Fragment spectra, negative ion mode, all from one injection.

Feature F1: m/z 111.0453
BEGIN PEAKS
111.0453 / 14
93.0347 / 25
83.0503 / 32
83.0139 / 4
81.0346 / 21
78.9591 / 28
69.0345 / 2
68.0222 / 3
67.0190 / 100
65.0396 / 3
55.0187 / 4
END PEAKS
Ion formula C6H7O2-; adduct and structure open. Energy setting: 27.5.
Peaks: 55.0187 C3H3O- loss of C3H4O; 67.0190 C4H3O- loss of C2H4O; 81.0346 C5H5O- loss of CH2O; 83.0503 C5H7O- loss of CO; 93.0347 C6H5O- loss of H2O; 111.0453 C6H7O2- (precursor)

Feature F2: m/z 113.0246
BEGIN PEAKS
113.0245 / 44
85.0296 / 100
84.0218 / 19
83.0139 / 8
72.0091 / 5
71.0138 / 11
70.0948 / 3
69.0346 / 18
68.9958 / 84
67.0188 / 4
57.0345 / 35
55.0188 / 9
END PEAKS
Ion C5H5O3-, likely [M-H]- of C5H6O3; structure open. Energy setting: 27.5.
Peaks: 55.0188 C3H3O- loss of C2H2O2; 57.0345 C3H5O- loss of C2O2; 69.0346 C4H5O- loss of CO2; 71.0138 C3H3O2- loss of C2H2O; 83.0139 C4H3O2- loss of CH2O; 85.0296 C4H5O2- loss of CO; 113.0245 C5H5O3- (precursor)
Ranked candidates for C5H6O3 [M-H]-: CC1=C(O)C(=O)CO1: 0.37; 2-hydroxypent-2-enedial, O=CCC=C(O)C=O: 0.12; 2-hydroxy-5-methylfuran-3-one, CC1=CC(=O)C(O)O1: 0.04; something else: 0.47

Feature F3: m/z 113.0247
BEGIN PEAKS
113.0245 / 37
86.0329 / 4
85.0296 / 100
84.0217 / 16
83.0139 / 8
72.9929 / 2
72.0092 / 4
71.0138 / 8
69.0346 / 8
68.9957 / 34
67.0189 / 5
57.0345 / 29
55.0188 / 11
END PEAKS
Ion C5H5O3-, likely [M-H]- of C5H6O3; structure open. Energy setting: 27.5.
Peaks: 55.0188 C3H3O- loss of C2H2O2; 57.0345 C3H5O- loss of C2O2; 67.0189 C4H3O- loss of CH2O2; 69.0346 C4H5O- loss of CO2; 71.0138 C3H3O2- loss of C2H2O; 83.0139 C4H3O2- loss of CH2O; 85.0296 C4H5O2- loss of CO; 113.0245 C5H5O3- (precursor)
Ranked candidates for C5H6O3 [M-H]-: CC1=C(O)C(=O)CO1: 0.37; 2-hydroxypent-2-enedial, O=CCC=C(O)C=O: 0.12; 2-hydroxy-5-methylfuran-3-one, CC1=CC(=O)C(O)O1: 0.04; something else: 0.47

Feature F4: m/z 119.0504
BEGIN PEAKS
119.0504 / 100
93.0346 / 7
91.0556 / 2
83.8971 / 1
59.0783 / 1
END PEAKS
Ion C8H7O-, likely [M-H]- of C8H8O; structure open. Energy setting: 27.5.
Peaks: 91.0556 C7H7- loss of CO; 93.0346 C6H5O- loss of C2H2; 119.0504 C8H7O- (precursor)
Ranked candidates for C8H8O [M-H]-: 4-Vinylphenol, [H]C=Cc1ccc(O)cc1: 0.37; 2-Ethenylphenol, C=Cc1ccccc1O: 0.10; something else: 0.53

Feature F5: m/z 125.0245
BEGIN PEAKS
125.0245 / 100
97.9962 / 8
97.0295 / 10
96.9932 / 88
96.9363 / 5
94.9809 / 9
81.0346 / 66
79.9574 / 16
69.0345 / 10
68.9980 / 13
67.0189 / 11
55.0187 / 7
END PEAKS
Ion C6H5O3-, likely [M-H]- of C6H6O3; structure open. Energy setting: 27.5.
Peaks: 55.0187 C3H3O- loss of C3H2O2; 67.0189 C4H3O- loss of C2H2O2; 68.9980 C3HO2- loss of C3H4O; 69.0345 C4H5O- loss of C2O2; 81.0346 C5H5O- loss of CO2; 96.9932 C4HO3- loss of C2H4; 97.0295 C5H5O2- loss of CO; 125.0245 C6H5O3- (precursor)
Ranked candidates for C6H6O3 [M-H]-: 2,3-dihydrofuro[3,2-b]furan-5-ol, Oc1cc2c(o1)CCO2: 0.31; 5-(hydroxymethylidene)pyran-2-one, O=C1C=CC(=CO)CO1: 0.04; 6-oxohexa-2,4-dienoic acid, O=CC=CC=CC(=O)O: 0.03; something else: 0.62

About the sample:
Study organism: Schisandra chinensis
MS platform: Q Exactive
Study: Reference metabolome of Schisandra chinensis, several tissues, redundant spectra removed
